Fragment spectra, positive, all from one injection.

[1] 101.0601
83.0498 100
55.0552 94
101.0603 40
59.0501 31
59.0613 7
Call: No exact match. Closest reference: a known compound, Cc1cc(O)c(C)o1 ([M+H]+ 113.0597), shifted by -12.0000 (-C). Ion C5H9O2+, neutral C5H8O2. Treat the relationship as a lead only. tR 10.3 min.
Annotated peaks: m/z 55.0552 C4H7+ (loss of CH2O2); m/z 59.0501 C3H7O+ (loss of C2H2O); m/z 83.0498 C5H7O+ (loss of H2O); m/z 101.0603 C5H9O2+ precursor

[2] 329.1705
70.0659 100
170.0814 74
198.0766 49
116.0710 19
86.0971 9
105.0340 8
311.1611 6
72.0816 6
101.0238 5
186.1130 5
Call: C15H25N2O6+; most likely C15H24N2O6 as [M+H]+. No structure assigned. Likely class: Carboxylic acids and derivatives. tR 10.3 min.
Annotated peaks: m/z 70.0659 C4H8N+; m/z 72.0816 C4H10N+; m/z 86.0971 C5H12N+; m/z 101.0238 C4H5O3+; m/z 105.0340 C7H5O+; m/z 116.0710 C5H10NO2+; m/z 170.0814 C8H12NO3+; m/z 186.1130 C9H16NO3+; m/z 198.0766 C9H12NO4+; m/z 311.1611 C15H23N2O5+ (loss of H2O)

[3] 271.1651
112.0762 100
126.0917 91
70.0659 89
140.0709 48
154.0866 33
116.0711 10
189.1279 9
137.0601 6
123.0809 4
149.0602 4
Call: C13H23N2O4+; most likely C13H22N2O4 as [M+H]+. No structure assigned. Likely class: Carboxylic acids and derivatives. tR 10.3 min.
Annotated peaks: m/z 70.0659 C4H8N+; m/z 112.0762 C6H10NO+; m/z 116.0711 C5H10NO2+; m/z 123.0809 C8H11O+; m/z 126.0917 C7H12NO+; m/z 137.0601 C8H9O2+; m/z 140.0709 C7H10NO2+; m/z 154.0866 C8H12NO2+

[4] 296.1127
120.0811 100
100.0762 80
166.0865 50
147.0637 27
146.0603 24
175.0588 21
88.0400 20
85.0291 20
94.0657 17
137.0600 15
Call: C14H18NO6+; most likely C14H17NO6 as [M+H]+. No structure assigned. Likely class: Carboxylic acids and derivatives. tR 10.3 min.
Annotated peaks: m/z 85.0291 C4H5O2+; m/z 88.0400 C3H6NO2+; m/z 94.0657 C6H8N+; m/z 100.0762 C5H10NO+; m/z 120.0811 C8H10N+; m/z 137.0600 C8H9O2+; m/z 146.0603 C9H8NO+; m/z 166.0865 C9H12NO2+

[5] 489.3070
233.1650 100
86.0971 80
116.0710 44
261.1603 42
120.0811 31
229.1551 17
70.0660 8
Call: The ion is C26H41N4O5+. Likely class: Polypeptides. tR 10.3 min.
Annotated peaks: m/z 70.0660 C4H8N+; m/z 86.0971 C5H12N+; m/z 116.0710 C5H10NO2+; m/z 120.0811 C8H10N+; m/z 229.1551 C11H21N2O3+; m/z 233.1650 C14H21N2O+; m/z 261.1603 C15H21N2O2+

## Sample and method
Sample origin: Mus musculus
Mass spectrometer: Q-Exactive
Study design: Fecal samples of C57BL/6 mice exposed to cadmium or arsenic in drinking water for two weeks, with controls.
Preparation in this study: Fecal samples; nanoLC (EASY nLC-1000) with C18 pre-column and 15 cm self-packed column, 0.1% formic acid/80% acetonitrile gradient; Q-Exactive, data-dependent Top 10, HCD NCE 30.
This injection: time: 2 weeks exposure; medium: drinking water; method: nanoLC Q-Exactive positive DDA; strain: C57BL/6; material: feces
Study: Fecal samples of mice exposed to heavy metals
